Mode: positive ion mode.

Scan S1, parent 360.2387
strong (>30%): 91.054 [C7H7+]
medium (5-30%): 343.212 [C18H31O6+ (NH3 lost)] 285.170 [C15H25O5+ (C3H9NO lost)] 175.097 [C8H15O4+] 107.070 [C4H11O3+] 89.060 [C4H9O2+] 87.044 [C4H7O2+]
weak (<5%): 101.060 [C5H9O2+]
Which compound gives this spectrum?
Composition C18H34NO6+; not identified further. Likely class: Benzene and substituted derivatives. Confidence 0.99. Eluted at 413 s.

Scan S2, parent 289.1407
strong (>30%): 289.141 [C15H22NaO4+ (precursor)]
medium (5-30%): 271.170 271.133 243.100 [C13H16NaO3+ (C2H6O lost)] 231.138 [C15H19O2+ (H3NaO2 lost)] 229.157 229.122 [C15H17O2+ (H5NaO2 lost)] 219.138 [C14H19O2+ (CH3NaO2 lost)] 213.128 [C15H17O+ (H5NaO3 lost)] 201.127 187.112 [C13H15O+] 185.133 [C14H17+] 175.075 [C11H11O2+] 145.101 [C11H13+] 135.081 [C9H11O+] 90.977
weak (<5%): 247.170 243.175 243.137 215.144 [C15H19O+ (H3NaO3 lost)] 215.109 205.122 [C13H17O2+ (C2H5NaO2 lost)] 189.128 [C13H17O+] 184.075 163.112 [C11H15O+] 161.096 [C11H13O+] 147.081 [C10H11O+] 143.086 [C11H11+] 121.101 [C9H13+] 119.086 [C9H11+] 109.065 [C7H9O+] 107.085 [C8H11+] 95.086 [C7H11+] 95.049 [C6H7O+] 85.065 [C5H9O+] 83.049 [C5H7O+]
What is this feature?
Composition C15H22NaO4+; not identified further. This ion alone may not settle the call. Confidence 0.97. Eluted at 433 s.

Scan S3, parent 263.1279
strong (>30%): 263.127 [C15H19O4+ (precursor)] 221.118 [C13H17O3+ (C2H2O lost)] 137.023 [C7H5O3+]
medium (5-30%): 203.107 [C13H15O2+ (C2H4O2 lost)] 179.107 [C11H15O2+ (C4H4O2 lost)] 179.071 [C10H11O3+ (C5H8O lost)] 161.096 [C11H13O+] 151.076 [C9H11O2+] 137.060 [C8H9O2+] 111.081 [C7H11O+]
weak (<5%): 205.086 [C12H13O3+ (C3H6O lost)] 109.065 [C7H9O+]
Best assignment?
Composition C15H19O4+; not identified further. Confidence 1.00. Eluted at 427 s.

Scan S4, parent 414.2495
strong (>30%): 214.145 [C11H20NO3+] 201.113 [C10H17O4+] 183.102 [C10H15O3+] 165.091 [C10H13O2+] 143.071 [C7H11O3+] 125.060 [C7H9O2+] 109.065 [C7H9O+] 95.049 [C6H7O+] 83.049 [C5H7O+]
medium (5-30%): 378.230 360.216 [C21H30NO4+ (3 H2O lost)] 319.154 [C18H23O5+ (C3H13NO2 lost)] 303.194 302.211 [C19H28NO2+] 285.186 [C19H25O2+] 254.175 [C14H24NO3+] 216.123 [C10H18NO4+] 207.102 [C12H15O3+] 203.107 [C13H15O2+] 197.132 [C15H17+] 179.143 [C12H19O+] 179.106 [C11H15O2+] 175.112 [C12H15O+] 163.112 [C11H15O+] 161.096 [C11H13O+] 140.107 [C8H14NO+] 139.112 [C9H15O+] 137.097 [C9H13O+] 133.101 [C10H13+] 123.081 [C8H11O+] 121.101 [C9H13+] 107.086 [C8H11+] 97.065 [C6H9O+] 95.086 [C7H11+] 93.070 [C7H9+]
weak (<5%): 189.090
What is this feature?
Ion C21H36NO7+, likely [M+H]+ of C21H35NO7; structure open. Confidence 0.90. Eluted at 416 s.

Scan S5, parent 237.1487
strong (>30%): 237.149 [C14H21O3+ (precursor)] 191.143 [C13H19O+ (CH2O2 lost)] 135.081 [C9H11O+]
medium (5-30%): 219.138 [C14H19O2+ (H2O lost)] 205.123 177.128 [C12H17O+ (C2H4O2 lost)] 175.112 [C12H15O+ (C2H6O2 lost)] 173.133 [C13H17+ (CH2O2 + H2O lost)] 159.117 [C12H15+ (C2H6O3 lost)] 149.096 [C10H13O+ (C4H8O2 lost)] 133.101 [C10H13+] 131.086 [C10H11+] 121.101 [C9H13+] 109.101 [C8H13+] 107.086 [C8H11+] 95.086 [C7H11+] 93.070 [C7H9+] 81.070 [C6H9+]
weak (<5%): 149.133 [C11H17+ (C3H4O3 lost)] 145.101 [C11H13+ (C3H8O3 lost)] 117.070 107.049 83.049
Identity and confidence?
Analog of Terrecyclic Acid (C=C1C(=O)CC2C3CCC(C(=O)O)C12CC3(C)C); mass difference -12.0000, -C. 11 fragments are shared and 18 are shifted. So [M+H]+ of C14H20O3. The link is tentative. Eluted at 428 s.

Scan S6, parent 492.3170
strong (>30%): 91.054 [C7H7+] 89.060 [C4H9O2+] 87.044 [C4H7O2+]
medium (5-30%): 417.248 [C21H37O8+ (C3H9NO lost)] 223.134 [C13H19O3+] 177.112 [C8H17O4+] 175.097 [C8H15O4+] 133.086 [C6H13O3+] 131.070 [C6H11O3+] 101.060 [C5H9O2+]
weak (<5%): 239.149 [C10H23O6+]
Best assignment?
Ion C24H46NO9+, likely [M+NH4]+ of C24H42O9; structure open. Likely class: Benzene and substituted derivatives. Confidence 0.91. Eluted at 433 s.

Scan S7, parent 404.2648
strong (>30%): 91.054 [C7H7+] 87.044 [C4H7O2+]
medium (5-30%): 329.196 [C17H29O6+ (C3H9NO lost)] 151.097 [C6H15O4+] 133.086 [C6H13O3+] 131.071 [C6H11O3+] 89.060 [C4H9O2+]
weak (<5%): 387.238 [C20H35O7+ (NH3 lost)] 175.097 [C8H15O4+] 101.060 [C5H9O2+]
What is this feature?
Ion C20H38NO7+, likely [M+NH4]+ of C20H34O7; structure open. Likely class: Benzene and substituted derivatives. Confidence 0.98. Eluted at 420 s.

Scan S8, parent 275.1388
strong (>30%): 258.113 [C15H16NO3+ (NH3 lost)] 229.134 [C14H17N2O+ (CH2O2 lost)] 138.055 [C7H8NO2+]
medium (5-30%): 275.138 [C15H19N2O3+ (precursor)] 257.129 [C15H17N2O2+ (H2O lost)] 230.118 [C14H16NO2+ (CH3NO lost)] 215.143 202.123 [C13H16NO+ (C2H3NO2 lost)] 202.087 [C12H12NO2+ (C3H7NO lost)] 164.070 [C9H10NO2+] 138.091 [C8H12NO+]
weak (<5%): 122.060 [C7H8NO+] 95.049 [C6H7O+]
Which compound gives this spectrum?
Ion C15H19N2O3+, likely [M+H]+ of C15H18N2O3; structure open. Confidence 0.82. Eluted at 436 s.

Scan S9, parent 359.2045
strong (>30%): 207.099 177.089 [C7H9N6+]
What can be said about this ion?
Composition C14H27N6O5+; not identified further. Likely class: Organonitrogen compounds. Confidence 0.97. Eluted at 422 s.
Structure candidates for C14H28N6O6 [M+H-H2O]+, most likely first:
- COCN(CO)c1nc(N(COC)COC)nc(N(COC)COC)n1: 0.30
- none of these: 0.70

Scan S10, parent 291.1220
strong (>30%): 121.029 [C7H5O2+]
medium (5-30%): 291.122 [C16H19O5+ (precursor)] 259.097 [C15H15O4+ (CH4O lost)] 245.118 [C15H17O3+ (CH2O2 lost)] 231.102 [C14H15O3+ (C2H4O2 lost)] 217.086 [C13H13O3+ (C3H6O2 lost)] 213.091 [C14H13O2+ (C2H6O3 lost)] 203.107 [C13H15O2+ (C3H4O3 lost)] 197.081 [C10H13O4+ (C6H6O lost)] 189.091 [C12H13O2+] 185.096 [C13H13O+] 183.065 [C9H11O4+] 171.081 [C12H11O+] 135.081 [C9H11O+] 123.044 [C7H7O2+] 121.065 [C8H9O+]
weak (<5%): 161.096 [C11H13O+]
What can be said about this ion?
Ion C16H19O5+, likely [M+H]+ of C16H18O5; structure open. Confidence 0.86. Eluted at 412 s.

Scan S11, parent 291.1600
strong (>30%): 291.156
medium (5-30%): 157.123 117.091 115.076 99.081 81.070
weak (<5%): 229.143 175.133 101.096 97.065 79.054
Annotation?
Unassigned. Eluted at 443 s.

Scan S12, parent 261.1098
strong (>30%): 261.110 [C13H18NaO4+ (precursor)] 201.089 [C11H14NaO2+ (C2H4O2 lost)] 179.107 [C11H15O2+ (C2H3NaO2 lost)]
medium (5-30%): 228.932 137.096 [C9H13O+] 121.065 [C8H9O+] 119.086 [C9H11+] 91.055 [C7H7+]
weak (<5%): 243.138 242.948 215.108 201.128 187.075 [C12H11O2+ (CH7NaO2 lost)] 161.096 [C11H13O+] 159.081 [C11H11O+] 133.102 [C10H13+] 109.101 [C8H13+] 105.070 [C8H9+] 83.050 [C5H7O+] 81.070 [C6H9+]
Annotation?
Ion C13H18NaO4+, likely [M+Na]+ of C13H18O4; structure open. Confidence 0.92. Eluted at 419 s.

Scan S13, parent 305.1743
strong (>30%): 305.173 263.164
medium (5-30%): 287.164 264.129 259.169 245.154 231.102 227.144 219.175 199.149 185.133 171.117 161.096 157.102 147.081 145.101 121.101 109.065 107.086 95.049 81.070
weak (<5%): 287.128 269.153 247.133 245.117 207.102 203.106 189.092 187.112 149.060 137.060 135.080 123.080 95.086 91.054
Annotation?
Unassigned. Eluted at 440 s.

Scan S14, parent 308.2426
strong (>30%): 291.217 [C15H31O5+ (NH3 lost)] 157.123 [C9H17O2+] 115.076 [C6H11O2+] 99.081 [C6H11O+]
medium (5-30%): 215.164 [C12H23O3+ (C3H11NO2 lost)] 175.133 [C9H19O3+] 117.091 [C6H13O2+] 101.096 [C6H13O+] 97.065 [C6H9O+] 81.070 [C6H9+]
weak (<5%): 229.144
What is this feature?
Ion C15H34NO5+, likely [M+NH4]+ of C15H30O5; structure open. Confidence 0.92. Eluted at 443 s.

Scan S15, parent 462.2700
strong (>30%): 91.054 [C7H7+] 87.044 [C4H7O2+]
medium (5-30%): 462.277 177.112 [C8H17O4+] 175.097 [C8H15O4+] 133.086 [C6H13O3+] 131.070 [C6H11O3+] 117.055 [C5H9O3+] 89.060 [C4H9O2+]
weak (<5%): 117.091 [C6H13O2+]
What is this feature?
Ion C22H40NO9+, likely [M+NH4]+ of C22H36O9; structure open. Confidence 0.96. Eluted at 435 s.
Structure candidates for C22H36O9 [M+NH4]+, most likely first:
- O=C(CCOCCOCCOCCOCCOCCOCCO)OCc1ccccc1: 0.19
- O=C(O)CCOCCOCCOCCOCCOCCOCCOCc1ccccc1: 0.18
- COC(=O)COCCOCCOCCOCCOCCOCCOCc1ccccc1: 0.15
- none of these: 0.48

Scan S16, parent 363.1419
strong (>30%): 363.141 [C17H24NaO7+ (precursor)] 303.120 [C15H20NaO5+ (C2H4O2 lost)]
medium (5-30%): 345.170 179.031 [C7H8NaO4+]
weak (<5%): 178.024
Which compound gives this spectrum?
Ion C17H24NaO7+, likely [M+Na]+ of C17H24O7; structure open. Confidence 0.96. Eluted at 444 s.

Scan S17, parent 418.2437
strong (>30%): 91.054 [C7H7+]
medium (5-30%): 401.217 [C20H33O8+ (NH3 lost)] 177.112 [C8H17O4+] 175.097 [C8H15O4+] 133.086 [C6H13O3+] 131.070 [C6H11O3+] 117.055 [C5H9O3+] 89.060 [C4H9O2+] 87.044 [C4H7O2+]
weak (<5%): 223.134 [C13H19O3+] 117.091 [C6H13O2+]
Identity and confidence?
Ion C20H36NO8+, likely [M+NH4]+ of C20H32O8; structure open. Likely class: Benzene and substituted derivatives. Confidence 0.99. Eluted at 429 s.
Structure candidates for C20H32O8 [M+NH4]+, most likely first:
- O=C(O)CCOCCOCCOCCOCCOCCOCc1ccccc1: 0.23
- O=C(CCOCCOCCOCCOCCOCCO)OCc1ccccc1: 0.13
- none of these: 0.64

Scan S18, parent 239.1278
strong (>30%): 179.107 [C11H15O2+ (C2H4O2 lost)] 161.096 [C11H13O+ (C2H6O3 lost)] 133.101 [C10H13+]
medium (5-30%): 239.128 [C13H19O4+ (precursor)] 135.117 [C10H15+] 121.065 [C8H9O+] 107.086 [C8H11+] 105.070 [C8H9+] 93.070 [C7H9+]
What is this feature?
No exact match. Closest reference: Loliolide, CC1(C)CC(O)CC2(C)OC(=O)C=C12 ([M+H]+ 197.1172), shifted by +42.0106 (+C2H2O). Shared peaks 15, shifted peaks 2. So [M+H]+ of C13H18O4. Likely change: an acetyl group added. Eluted at 437 s.

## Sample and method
Species: Pseudo-nitzschia delicatissima
Acquired on: Q-Exactive
Material: culture dissolved organic matter
Extract: unfiltered
Study: Pseudonitzschia Metabolomes
MassIVE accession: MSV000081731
